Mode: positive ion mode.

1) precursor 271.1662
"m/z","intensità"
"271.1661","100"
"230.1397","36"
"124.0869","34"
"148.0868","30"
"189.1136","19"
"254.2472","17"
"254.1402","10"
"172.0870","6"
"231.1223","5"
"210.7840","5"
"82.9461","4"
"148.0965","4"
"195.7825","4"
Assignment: The ion is C14H19N6+. This ion alone may not settle the call. It comes off at 711 s.

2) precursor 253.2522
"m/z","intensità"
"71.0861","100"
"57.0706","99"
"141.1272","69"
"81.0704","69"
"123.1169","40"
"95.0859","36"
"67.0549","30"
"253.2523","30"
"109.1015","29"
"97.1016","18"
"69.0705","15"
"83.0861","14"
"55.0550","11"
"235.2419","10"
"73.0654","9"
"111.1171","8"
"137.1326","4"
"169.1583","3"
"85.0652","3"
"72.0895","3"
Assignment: Main product ions: 71.0861 C5H11+, 57.0706 C4H9+. The ion is C17H33O+. Class: Fatty Acyls. It comes off at 485 s.

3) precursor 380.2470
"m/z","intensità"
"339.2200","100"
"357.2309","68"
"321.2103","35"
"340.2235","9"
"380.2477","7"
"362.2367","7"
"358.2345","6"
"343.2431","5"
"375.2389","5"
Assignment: Not annotated. It comes off at 419 s.

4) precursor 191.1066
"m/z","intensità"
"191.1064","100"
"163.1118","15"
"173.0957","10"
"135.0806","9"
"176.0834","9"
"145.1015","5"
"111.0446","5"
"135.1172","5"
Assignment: The ion is C12H15O2+. It comes off at 440 s.

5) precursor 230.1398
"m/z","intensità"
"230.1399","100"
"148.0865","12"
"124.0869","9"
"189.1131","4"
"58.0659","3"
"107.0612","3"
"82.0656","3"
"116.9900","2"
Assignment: The ion is C12H16N5+. Class: Diazines. It comes off at 528 s.

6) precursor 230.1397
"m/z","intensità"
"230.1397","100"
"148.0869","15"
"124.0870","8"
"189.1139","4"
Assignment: The ion is C12H16N5+. It comes off at 467 s.

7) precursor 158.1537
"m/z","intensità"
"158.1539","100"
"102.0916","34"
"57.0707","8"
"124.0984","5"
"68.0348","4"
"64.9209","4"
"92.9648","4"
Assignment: Likely formula C9H19NO ([M+H]+, ion C9H20NO+). It comes off at 705 s.
Ranked candidates for C9H19NO [M+H]+: N,N-dibutylformamide, CCCCN(C=O)CCCC 0.25; N-tert-butyl-2,2-dimethylpropanamide, CC(C)(C)NC(=O)C(C)(C)C 0.05; none of these 0.70

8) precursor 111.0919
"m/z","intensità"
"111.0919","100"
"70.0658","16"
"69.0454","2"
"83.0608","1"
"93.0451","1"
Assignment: Main product ions: 83.0608 C4H7N2+, 70.0658 C4H8N+, 69.0454 C3H5N2+. The ion is C6H11N2+. It comes off at 708 s.

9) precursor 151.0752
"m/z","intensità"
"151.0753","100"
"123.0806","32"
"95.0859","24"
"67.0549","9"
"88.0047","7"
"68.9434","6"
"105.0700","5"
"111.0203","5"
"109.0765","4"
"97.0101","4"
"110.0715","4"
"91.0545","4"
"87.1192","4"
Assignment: Fragments: 123.0806 C8H11O+, 95.0859 C7H11+, 67.0549 C5H7+. The ion is C9H11O2+. It comes off at 490 s.

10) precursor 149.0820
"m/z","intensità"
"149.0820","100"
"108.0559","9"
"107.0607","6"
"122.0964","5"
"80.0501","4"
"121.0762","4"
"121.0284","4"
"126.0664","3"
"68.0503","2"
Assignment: Peaks explained: 108.0559 C5H6N3+, 107.0607 C6H7N2+. The ion is C7H9N4+. It comes off at 705 s.

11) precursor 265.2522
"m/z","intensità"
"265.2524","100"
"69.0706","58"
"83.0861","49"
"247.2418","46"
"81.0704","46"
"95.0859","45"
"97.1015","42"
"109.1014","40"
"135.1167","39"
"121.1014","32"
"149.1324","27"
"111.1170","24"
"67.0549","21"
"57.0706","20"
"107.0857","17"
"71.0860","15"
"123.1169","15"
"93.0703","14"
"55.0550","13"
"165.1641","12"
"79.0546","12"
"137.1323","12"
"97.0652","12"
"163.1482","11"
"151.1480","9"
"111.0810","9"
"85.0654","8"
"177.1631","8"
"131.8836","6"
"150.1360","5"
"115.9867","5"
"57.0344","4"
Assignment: Lipid FA 18:1 (C18H34O2, [M+H-H2O]+), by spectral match. (fatty acid). It comes off at 411 s.

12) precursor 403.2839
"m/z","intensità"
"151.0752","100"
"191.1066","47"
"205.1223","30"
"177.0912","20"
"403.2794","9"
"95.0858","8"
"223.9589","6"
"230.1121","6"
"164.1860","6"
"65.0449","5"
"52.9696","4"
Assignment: Fragments: 205.1223 C13H17O2+, 191.1066 C12H15O2+, 177.0912 C11H13O2+, 151.0752 C9H11O2+, 95.0858 C7H11+. The ion is C25H39O4+. It comes off at 425 s.

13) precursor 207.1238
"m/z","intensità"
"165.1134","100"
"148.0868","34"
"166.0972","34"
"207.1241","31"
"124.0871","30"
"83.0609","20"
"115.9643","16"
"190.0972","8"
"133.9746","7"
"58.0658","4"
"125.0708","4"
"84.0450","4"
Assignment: Assigned ions: 166.0972 C8H12N3O+, 165.1134 C8H13N4+, 148.0868 C8H10N3+. The ion is C10H15N4O+. It comes off at 706 s.

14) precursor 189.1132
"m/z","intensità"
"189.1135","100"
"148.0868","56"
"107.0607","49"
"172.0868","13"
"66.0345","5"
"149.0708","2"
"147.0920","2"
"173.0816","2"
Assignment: Fragments: 148.0868 C8H10N3+, 107.0607 C6H7N2+. The ion is C10H13N4+. It comes off at 708 s.

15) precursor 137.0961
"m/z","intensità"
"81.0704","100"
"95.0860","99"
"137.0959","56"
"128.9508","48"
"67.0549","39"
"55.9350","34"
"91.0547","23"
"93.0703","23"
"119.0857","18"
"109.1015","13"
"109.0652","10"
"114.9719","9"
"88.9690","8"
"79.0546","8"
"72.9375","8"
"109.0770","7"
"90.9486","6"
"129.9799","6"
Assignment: The ion is C9H13O+. Possibly formed in the source. It comes off at 426 s.

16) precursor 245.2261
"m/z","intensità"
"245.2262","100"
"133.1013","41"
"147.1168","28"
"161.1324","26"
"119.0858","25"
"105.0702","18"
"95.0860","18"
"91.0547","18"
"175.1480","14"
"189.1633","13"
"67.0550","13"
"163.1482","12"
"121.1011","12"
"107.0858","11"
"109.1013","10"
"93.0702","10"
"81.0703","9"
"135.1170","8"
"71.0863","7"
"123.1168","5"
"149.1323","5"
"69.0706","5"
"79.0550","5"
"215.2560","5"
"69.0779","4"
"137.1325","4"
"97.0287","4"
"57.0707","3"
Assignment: The ion is C18H29+. It comes off at 433 s.

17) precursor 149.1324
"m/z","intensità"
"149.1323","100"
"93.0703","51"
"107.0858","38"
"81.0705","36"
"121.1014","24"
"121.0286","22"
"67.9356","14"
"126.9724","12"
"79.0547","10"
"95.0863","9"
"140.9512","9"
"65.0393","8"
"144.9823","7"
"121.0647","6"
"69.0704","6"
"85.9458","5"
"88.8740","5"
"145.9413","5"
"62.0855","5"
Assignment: The ion is C11H17+. It comes off at 467 s.

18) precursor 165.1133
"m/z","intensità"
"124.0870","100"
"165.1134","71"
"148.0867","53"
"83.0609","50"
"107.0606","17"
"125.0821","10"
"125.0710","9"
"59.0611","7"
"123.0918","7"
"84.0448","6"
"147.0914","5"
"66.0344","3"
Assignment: Main product ions: 148.0867 C8H10N3+, 125.0821 C5H9N4+, 124.0870 C6H10N3+, 107.0606 C6H7N2+, 83.0609 C4H7N2+, 59.0611 C2H7N2+. The ion is C8H13N4+. It comes off at 707 s.

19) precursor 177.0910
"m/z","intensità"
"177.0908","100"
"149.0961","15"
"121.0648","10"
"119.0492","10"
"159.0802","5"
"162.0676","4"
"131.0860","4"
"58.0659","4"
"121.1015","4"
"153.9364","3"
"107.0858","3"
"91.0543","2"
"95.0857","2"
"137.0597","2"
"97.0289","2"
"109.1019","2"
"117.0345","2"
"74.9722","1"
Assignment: Assigned ions: 159.0802 C11H11O+, 149.0961 C10H13O+, 121.0648 C8H9O+, 119.0492 C8H7O+. The ion is C11H13O2+. It comes off at 424 s.

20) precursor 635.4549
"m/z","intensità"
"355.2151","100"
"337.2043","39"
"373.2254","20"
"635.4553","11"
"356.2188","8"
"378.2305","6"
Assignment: Unknown. It comes off at 428 s.

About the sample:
Organism: Rattus norvegicus
Acquired on: Q Exactive
Sleep: ad libitum
Treatment: control diet
Strain: Sprague Dawley
Material: feces
Extract: methanol-water methanol-water (1:1)
Latitude and longitude as deposited: 42.06 N, 87.67 W
Time: time point 3
Method: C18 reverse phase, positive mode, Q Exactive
Data set: ONR Primary - Stool and Plasma
